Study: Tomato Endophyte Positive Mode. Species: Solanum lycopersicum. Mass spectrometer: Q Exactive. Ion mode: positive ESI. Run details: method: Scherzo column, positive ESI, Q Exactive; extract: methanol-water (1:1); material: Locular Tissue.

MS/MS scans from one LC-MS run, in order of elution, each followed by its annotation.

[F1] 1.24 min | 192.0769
73.0288 (38, C3H5O2+ loss of C6H5N3), 85.0286 (26), 105.0701 (117, C8H9+ loss of CHN3O2), 121.0638 (30), 133.0650 (279), 146.0604 (39), 146.0965 (25), 147.0682 (34), 148.0759 (68), 149.0587 (222, C7H7N3O+•), 150.0665 (664, C7H8N3O+ loss of C2H2O), 164.0699 (23), 173.0302 (22), 192.0768 (999, C9H10N3O2+ (precursor))
ID: Ion C9H10N3O2+, likely [M+H]+ of C9H9N3O2; structure open. (p = 0.84)

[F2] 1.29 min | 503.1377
177.0161 (170, C7H6NaO4+), 178.0238 (64, C7H7NaO4+•), 179.0319 (26, C7H8NaO4+), 185.0423 (37, C6H10NaO5+), 309.0576 (21, C12H14NaO8+ loss of C7H14O6), 323.0743 (10), 340.0771 (57, C13H17NaO9+•), 341.0850 (424, C13H18NaO9+ loss of C6H10O5), 503.1374 (999, C19H28NaO14+ (precursor))
ID: Ion C19H28NaO14+, likely [M+Na]+ of C19H28O14; structure open. (p = 0.99).
Ranked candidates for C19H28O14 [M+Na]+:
COc1cc(O)cc(OC2OC(CO)C(O)C(O)C2O)c1OC1OC(CO)C(O)C(O)C1O (in silico) (0.11)
COc1c(OC2OC(CO)C(O)C(O)C2O)ccc(OC2OC(CO)C(O)C(O)C2O)c1O (in silico) (0.04)
COc1cc(OC2OC(CO)C(O)C(O)C2O)cc(O)c1OC1OC(CO)C(O)C(O)C1O (in silico) (0.04)
other (0.81)

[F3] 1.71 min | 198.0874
70.0655 (172, C4H8N+ loss of C4H4N2O3), 109.0761 (24), 152.0820 (999, C7H10N3O+ loss of CH2O2), 198.0877 (654, C8H12N3O3+ (precursor))
ID: Ion C8H12N3O3+, likely [M+H]+ of C8H11N3O3; structure open. (p = 0.95).
Ranked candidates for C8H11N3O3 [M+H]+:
N-Acetylhistidine, CC(=O)NC(Cc1cnc[nH]1)C(=O)O (0.15)
other (0.85)

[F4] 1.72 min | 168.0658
82.0654 (85, C5H8N+ loss of C3H2O3), 94.0652 (92, C6H8N+ loss of C2H2O3), 96.0445 (259, C5H6NO+ loss of C3H4O2), 98.0602 (164, C5H8NO+ loss of C3H2O2), 108.0445 (155, C6H6NO+ loss of C2H4O2), 122.0604 (154, C7H8NO+ loss of CH2O2), 122.0965 (154), 126.0551 (364, C6H8NO2+ loss of C2H2O), 140.0706 (146, C7H10NO2+ loss of CO), 144.9569 (77), 150.0552 (153, C8H8NO2+ loss of H2O), 150.0915 (339), 162.9691 (80), 168.0654 (999, C8H10NO3+ (precursor))
ID: Ion formula C8H10NO3+; adduct and structure open. (p = 0.98)

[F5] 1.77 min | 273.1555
70.0655 (292, C4H8N+), 71.0495 (76, C4H7O+), 98.0600 (73, C5H8NO+ loss of C6H13N3O3), 99.0442 (486, C5H7O2+ loss of C6H14N4O2), 112.0871 (122, C5H10N3+ loss of C6H11NO4), 115.0868 (65, C5H11N2O+ loss of C6H10N2O3), 116.0707 (183, C5H10NO2+ loss of C6H11N3O2), 158.0927 (267, C6H12N3O2+ loss of C5H9NO2), 175.1194 (304, C6H15N4O2+ loss of C5H6O2), 195.1129 (92, C10H15N2O2+ loss of CH6N2O2), 214.1071 (67, C10H16NO4+ loss of CH5N3), 238.1192 (95), 255.1455 (70, C11H19N4O3+ loss of H2O), 273.1558 (999, C11H21N4O4+ (precursor))
ID: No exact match. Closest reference: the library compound, CCC=CC(=O)NC(CCCNC(=N)N)C(=O)O ([M+H]+ 257.1608), shifted by +15.9949 (+O). Formula C11H20N4O4, [M+H]+. Probably an extra oxygen (hydroxylated or oxidized form); the site is not known. The link is tentative.
